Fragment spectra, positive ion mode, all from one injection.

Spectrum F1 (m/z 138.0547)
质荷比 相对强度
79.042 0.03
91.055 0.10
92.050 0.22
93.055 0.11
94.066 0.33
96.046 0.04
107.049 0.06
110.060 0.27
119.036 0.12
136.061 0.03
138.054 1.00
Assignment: Fragment formulas: 110.060 C6H8NO+, 94.066 C6H8N+. The ion is C7H8NO2+. Likely class: Pyridines and derivatives. Estimated probability 1.00. tR 18 s.

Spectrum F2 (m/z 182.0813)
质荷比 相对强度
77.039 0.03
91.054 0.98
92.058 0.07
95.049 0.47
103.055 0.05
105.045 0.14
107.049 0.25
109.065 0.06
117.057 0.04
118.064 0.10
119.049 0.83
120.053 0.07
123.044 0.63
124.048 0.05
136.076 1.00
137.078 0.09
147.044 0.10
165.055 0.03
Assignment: The precursor loses CH2O2 (formic acid (or H2O + CO)) to 136.076. Marker ions: 136.076 tyrosine immonium, 91.054 benzyl/tropylium. [M+H]+ of Tyrosine (C9H11NO3); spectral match. NC(Cc1ccc(O)cc1)C(=O)O. (Organic acids and derivatives > Carboxylic acids and derivatives). tR 21 s.

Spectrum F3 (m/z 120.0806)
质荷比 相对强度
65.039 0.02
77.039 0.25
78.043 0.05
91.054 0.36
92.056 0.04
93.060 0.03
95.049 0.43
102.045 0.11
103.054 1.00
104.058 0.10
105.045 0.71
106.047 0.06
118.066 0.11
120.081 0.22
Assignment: The ion is C8H10N+. Estimated probability 1.00. tR 28 s.

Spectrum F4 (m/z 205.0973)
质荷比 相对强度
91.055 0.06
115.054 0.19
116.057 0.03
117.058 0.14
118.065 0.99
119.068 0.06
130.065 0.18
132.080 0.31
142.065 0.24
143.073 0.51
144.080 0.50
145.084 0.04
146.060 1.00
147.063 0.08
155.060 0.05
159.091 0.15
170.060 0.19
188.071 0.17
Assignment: Fragments: 170.060 C11H8NO+, 146.060 C9H8NO+, 144.080 C10H10N+, 142.065 C10H8N+, 132.080 C9H10N+, 118.065 C8H8N+. Neutral formula C11H12N2O2 ([M+H]+); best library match Tryptophan, SMILES NC(Cc1c[nH]c2ccccc12)C(=O)O. Class: Organoheterocyclic compounds > Indoles and derivatives. tR 49 s.

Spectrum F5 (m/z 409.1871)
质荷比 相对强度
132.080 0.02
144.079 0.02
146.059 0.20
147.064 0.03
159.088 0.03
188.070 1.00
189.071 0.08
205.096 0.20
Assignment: Fragment formulas: 205.096 C11H13N2O2+, 188.070 C11H10NO2+. The ion is C22H25N4O4+. Likely class: Indoles and derivatives. Estimated probability 0.99. tR 51 s.
Ranked candidates for C11H12N2O2 [2M+H]+: Tryptophan, NC(Cc1c[nH]c2ccccc12)C(=O)O (0.30) | something else (0.70)

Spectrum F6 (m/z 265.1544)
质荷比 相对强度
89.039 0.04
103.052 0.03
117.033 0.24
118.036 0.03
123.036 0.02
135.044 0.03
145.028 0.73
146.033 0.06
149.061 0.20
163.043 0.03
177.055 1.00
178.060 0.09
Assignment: Fragments: 177.055 C10H9O3+, 145.028 C9H5O2+, 117.033 C8H5O+. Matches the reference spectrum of Feruloylputrescine. Formula C14H20N2O3, ion [M+H]+, structure COc1cc(C=CC(=O)NCCCCN)ccc1O. Belongs to Phenylpropanoids and polyketides > Cinnamic acids and derivatives. tR 121 s.

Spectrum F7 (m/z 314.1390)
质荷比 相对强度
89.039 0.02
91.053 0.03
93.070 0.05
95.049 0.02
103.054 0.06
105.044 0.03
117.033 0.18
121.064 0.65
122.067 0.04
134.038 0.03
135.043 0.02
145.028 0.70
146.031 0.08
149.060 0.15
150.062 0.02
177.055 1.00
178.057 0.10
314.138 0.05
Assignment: Neutral formula C18H19NO4 ([M+H]+); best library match feruloyltyramine, SMILES O(C)c1cc(C=CC(=O)NCCc2ccc(O)cc2)ccc1O. Class: Benzenoids > Phenols. tR 266 s.

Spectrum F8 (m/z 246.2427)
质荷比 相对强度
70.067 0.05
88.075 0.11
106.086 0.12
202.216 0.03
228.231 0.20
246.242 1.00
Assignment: The ion is C14H32NO2+. Likely class: Fatty Acyls. Estimated probability 1.00. tR 302 s.

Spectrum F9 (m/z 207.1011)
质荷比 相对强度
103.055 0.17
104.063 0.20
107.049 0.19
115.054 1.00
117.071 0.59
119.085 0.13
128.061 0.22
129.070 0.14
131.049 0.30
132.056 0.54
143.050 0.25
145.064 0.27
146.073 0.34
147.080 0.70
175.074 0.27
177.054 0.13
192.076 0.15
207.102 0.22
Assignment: The ion is C12H15O3+. Estimated probability 1.00. tR 338 s.
Ranked candidates for C12H14O3 [M+H]+: 1,3-dimethoxy-5,6-dihydronaphthalen-2-ol, COc1cc2c(c(OC)c1O)C=CCC2 (0.07) | 4-[(1E)-buta-1,3-dienyl]-2,6-dimethoxyphenol, C=CC=Cc1cc(OC)c(O)c(OC)c1 (0.05) | something else (0.88)

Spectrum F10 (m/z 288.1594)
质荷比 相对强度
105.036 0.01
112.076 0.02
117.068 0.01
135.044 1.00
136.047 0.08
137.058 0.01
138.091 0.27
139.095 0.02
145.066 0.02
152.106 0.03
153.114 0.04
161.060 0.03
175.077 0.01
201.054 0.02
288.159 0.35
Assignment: [M+H]+ of Piperanine (C17H21NO3); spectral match. O=C(C=CCCc1ccc2c(c1)OCO2)N1CCCCC1. Belongs to Organoheterocyclic compounds > Benzodioxoles. tR 356 s.

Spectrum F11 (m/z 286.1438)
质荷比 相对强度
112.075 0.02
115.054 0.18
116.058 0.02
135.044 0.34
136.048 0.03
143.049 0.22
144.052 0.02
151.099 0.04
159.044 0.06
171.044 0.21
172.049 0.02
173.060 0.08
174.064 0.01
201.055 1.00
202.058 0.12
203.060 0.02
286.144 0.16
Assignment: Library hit: Piperine; C17H19NO3; [M+H]+; O=C(C=CC=Cc1ccc2c(c1)OCO2)N1CCCCC1. Class: Alkaloids and derivatives. tR 361 s.

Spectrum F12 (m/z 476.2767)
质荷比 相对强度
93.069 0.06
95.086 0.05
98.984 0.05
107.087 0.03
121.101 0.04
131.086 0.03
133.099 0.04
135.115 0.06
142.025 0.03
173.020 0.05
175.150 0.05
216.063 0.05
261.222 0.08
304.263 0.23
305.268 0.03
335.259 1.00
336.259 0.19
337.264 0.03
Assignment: LPE 18:3, C23H42NO7P, [M+H]+; lysophosphatidylethanolamine by its class-specific fragments. tR 388 s.

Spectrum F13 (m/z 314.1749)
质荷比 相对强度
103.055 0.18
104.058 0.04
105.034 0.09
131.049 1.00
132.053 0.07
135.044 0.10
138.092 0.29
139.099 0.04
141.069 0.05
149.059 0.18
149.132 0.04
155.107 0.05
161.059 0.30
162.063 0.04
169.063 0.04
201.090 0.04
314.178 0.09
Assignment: The ion is C19H24NO3+. Likely class: Benzodioxoles. Estimated probability 1.00. tR 390 s.

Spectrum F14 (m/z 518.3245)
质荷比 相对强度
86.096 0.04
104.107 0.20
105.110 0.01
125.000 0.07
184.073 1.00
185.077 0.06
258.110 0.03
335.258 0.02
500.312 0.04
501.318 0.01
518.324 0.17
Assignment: Fragments are those of a lysophosphatidylcholine. Mass fits LPC 18:3, C26H48NO7P, as [M+H]+. tR 391 s.

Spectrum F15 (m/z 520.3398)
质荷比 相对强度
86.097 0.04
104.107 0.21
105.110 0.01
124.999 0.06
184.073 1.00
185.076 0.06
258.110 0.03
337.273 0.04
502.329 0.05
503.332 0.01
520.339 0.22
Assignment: Lipid: LPC 18:2 (C26H50NO7P, [M+H]+). tR 409 s.

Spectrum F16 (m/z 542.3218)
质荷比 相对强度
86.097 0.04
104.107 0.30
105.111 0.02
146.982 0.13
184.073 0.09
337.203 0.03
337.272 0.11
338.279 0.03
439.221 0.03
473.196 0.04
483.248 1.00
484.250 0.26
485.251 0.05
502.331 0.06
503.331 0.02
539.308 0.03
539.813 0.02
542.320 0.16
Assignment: Fragments: 483.248 C23H41NaO7P+, 337.272 C19H38NaO3+, 146.982 C2H5NaO4P+, 104.107 C5H14NO+. Ion C26H50NNaO7P+, likely [M+Na]+ of C26H50NO7P; structure open. Likely class: Glycerophospholipids. Estimated probability 0.99. tR 409 s.

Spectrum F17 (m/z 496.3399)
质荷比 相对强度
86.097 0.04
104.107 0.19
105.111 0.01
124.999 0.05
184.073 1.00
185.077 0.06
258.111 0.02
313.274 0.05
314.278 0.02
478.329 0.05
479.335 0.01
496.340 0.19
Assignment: Fragments are those of a lysophosphatidylcholine. Mass fits LPC 16:0, C24H50NO7P, as [M+H]+. tR 421 s.

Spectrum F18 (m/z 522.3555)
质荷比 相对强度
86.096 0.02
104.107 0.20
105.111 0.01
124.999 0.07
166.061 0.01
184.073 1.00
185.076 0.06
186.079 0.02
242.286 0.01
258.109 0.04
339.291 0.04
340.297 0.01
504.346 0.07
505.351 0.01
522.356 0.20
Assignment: LPC 18:1, C26H52NO7P, [M+H]+; lysophosphatidylcholine by its class-specific fragments. Double-bond position and branching are not determined. tR 432 s.

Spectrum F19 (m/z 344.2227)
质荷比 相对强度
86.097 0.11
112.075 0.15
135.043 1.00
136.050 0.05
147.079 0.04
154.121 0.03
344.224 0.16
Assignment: Fragment formulas: 135.043 C8H7O2+, 112.075 C6H10NO+, 86.097 C5H12N+. [M+H]+ of Piperolein B (C21H29NO3); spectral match. O=C(CCCCCCC=Cc1ccc2c(c1)OCO2)N1CCCCC1. Compound class: Organoheterocyclic compounds > Benzodioxoles. tR 443 s.

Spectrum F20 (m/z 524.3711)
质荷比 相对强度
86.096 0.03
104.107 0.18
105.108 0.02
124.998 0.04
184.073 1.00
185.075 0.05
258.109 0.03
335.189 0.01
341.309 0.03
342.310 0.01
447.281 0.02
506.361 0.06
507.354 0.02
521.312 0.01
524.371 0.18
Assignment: Peaks explained: 184.073 C5H15NO4P+, 104.107 C5H14NO+. Level 3: LPC 18:0 | C26H54NO7P | [M+H]+. tR 460 s.

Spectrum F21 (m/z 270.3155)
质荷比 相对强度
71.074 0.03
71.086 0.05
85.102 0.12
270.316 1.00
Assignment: The ion is C18H40N+. Likely class: Organonitrogen compounds. Estimated probability 1.00. tR 469 s.

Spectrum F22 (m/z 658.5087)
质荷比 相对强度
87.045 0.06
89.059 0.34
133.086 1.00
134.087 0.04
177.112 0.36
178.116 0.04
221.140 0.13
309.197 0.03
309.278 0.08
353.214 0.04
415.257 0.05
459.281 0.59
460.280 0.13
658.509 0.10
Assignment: Peaks explained: 459.281 C20H43O11+, 177.112 C8H17O4+, 133.086 C6H13O3+. Ion C33H72NO11+, likely [M+NH4]+ of C33H68O11; structure open. Likely class: Organooxygen compounds. Estimated probability 0.92. tR 485 s.
Ranked candidates for C33H68O11 [M+NH4]+: CCCCCCCCCCCC(C)OCCOCCOCCOCCOCCOCCOCCOCCOCCOCCO (0.13) | C13-Alcohol-10-ethoxylate, CCCCCCCCCCCCCOCCOCCOCCOCCOCCOCCOCCOCCOCCOCCO (0.11) | something else (0.76)

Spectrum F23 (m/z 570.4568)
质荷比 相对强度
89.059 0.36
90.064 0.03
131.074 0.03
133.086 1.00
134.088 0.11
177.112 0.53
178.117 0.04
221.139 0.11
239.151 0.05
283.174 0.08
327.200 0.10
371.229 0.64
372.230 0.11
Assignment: Ion C29H64NO9+, likely [M+NH4]+ of C29H60O9; structure open. Likely class: Organooxygen compounds. Estimated probability 0.94. tR 486 s.
Ranked candidates for C29H60O9 [M+NH4]+: CCCCCCCCCCCC(C)OCCOCCOCCOCCOCCOCCOCCOCCO (0.26) | CCCCCCCCCCCCCOCCOCCOCCOCCOCCOCCOCCOCCO (0.14) | CCCCCCCCCCC(CC)OCCOCCOCCOCCOCCOCCOCCOCCO (in silico) (0.04) | CCCCCCC(CCCCCC)OCCOCCOCCOCCOCCOCCOCCOCCO (in silico) (0.03) | something else (0.53)

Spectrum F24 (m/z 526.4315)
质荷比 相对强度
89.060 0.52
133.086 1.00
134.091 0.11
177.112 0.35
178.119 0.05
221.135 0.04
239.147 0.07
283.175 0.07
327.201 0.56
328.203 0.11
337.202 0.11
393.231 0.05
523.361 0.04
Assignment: Ion C27H60NO8+, likely [M+NH4]+ of C27H56O8; structure open. Likely class: Organooxygen compounds. Estimated probability 0.97. tR 488 s.
Ranked candidates for C27H56O8 [M+NH4]+: CCCCCCCCCCCCCOCCOCCOCCOCCOCCOCCOCCO (0.19) | CCCCCCCCCCCC(C)OCCOCCOCCOCCOCCOCCOCCO (in silico) (0.10) | something else (0.71)

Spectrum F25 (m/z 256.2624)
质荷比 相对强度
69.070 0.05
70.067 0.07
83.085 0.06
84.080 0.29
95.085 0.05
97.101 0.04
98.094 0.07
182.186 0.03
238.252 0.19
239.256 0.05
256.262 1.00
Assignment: Fragment formulas: 238.252 C16H32N+, 84.080 C5H10N+. Ion C16H34NO+, likely [M+H]+ of C16H33NO; structure open. Estimated probability 0.99. tR 551 s.

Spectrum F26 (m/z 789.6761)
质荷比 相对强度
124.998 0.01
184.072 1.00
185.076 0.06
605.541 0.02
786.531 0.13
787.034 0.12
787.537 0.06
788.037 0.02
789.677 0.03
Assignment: Unassigned. tR 606 s.

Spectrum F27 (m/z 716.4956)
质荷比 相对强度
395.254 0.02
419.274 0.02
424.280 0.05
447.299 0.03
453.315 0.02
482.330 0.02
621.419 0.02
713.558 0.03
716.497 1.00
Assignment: No confident match or formula. tR 704 s.

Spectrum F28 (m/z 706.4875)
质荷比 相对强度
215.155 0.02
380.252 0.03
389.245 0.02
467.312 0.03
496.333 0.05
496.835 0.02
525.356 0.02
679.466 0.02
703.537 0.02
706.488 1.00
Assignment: No confident match or formula. tR 737 s.

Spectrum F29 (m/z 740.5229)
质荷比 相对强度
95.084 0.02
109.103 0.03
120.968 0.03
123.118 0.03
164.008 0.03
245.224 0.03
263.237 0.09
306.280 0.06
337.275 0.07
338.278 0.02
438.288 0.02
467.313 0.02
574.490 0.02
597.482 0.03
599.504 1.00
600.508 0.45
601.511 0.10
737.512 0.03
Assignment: Fragments: 599.504 C39H67O4+, 306.280 C20H36NO+, 263.237 C18H31O+. Fragments are those of a phosphatidylethanolamine. Mass fits PE 36:4, C41H74NO8P, as [M+H]+. tR 787 s.

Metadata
Source given for the study: food metagenome
Instrument: maXis
Study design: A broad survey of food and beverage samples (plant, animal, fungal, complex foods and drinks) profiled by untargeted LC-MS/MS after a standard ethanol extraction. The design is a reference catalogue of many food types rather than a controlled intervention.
Material: White_potato_hash_brown_from_frozen
Extract: ethanol-water (19:1)
Setting: solid material, frozen
Food category: food_source_plant
Method: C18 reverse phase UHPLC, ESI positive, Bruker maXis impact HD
Dataset: GFOP - Food - Beverage - Data set 1
Keywords: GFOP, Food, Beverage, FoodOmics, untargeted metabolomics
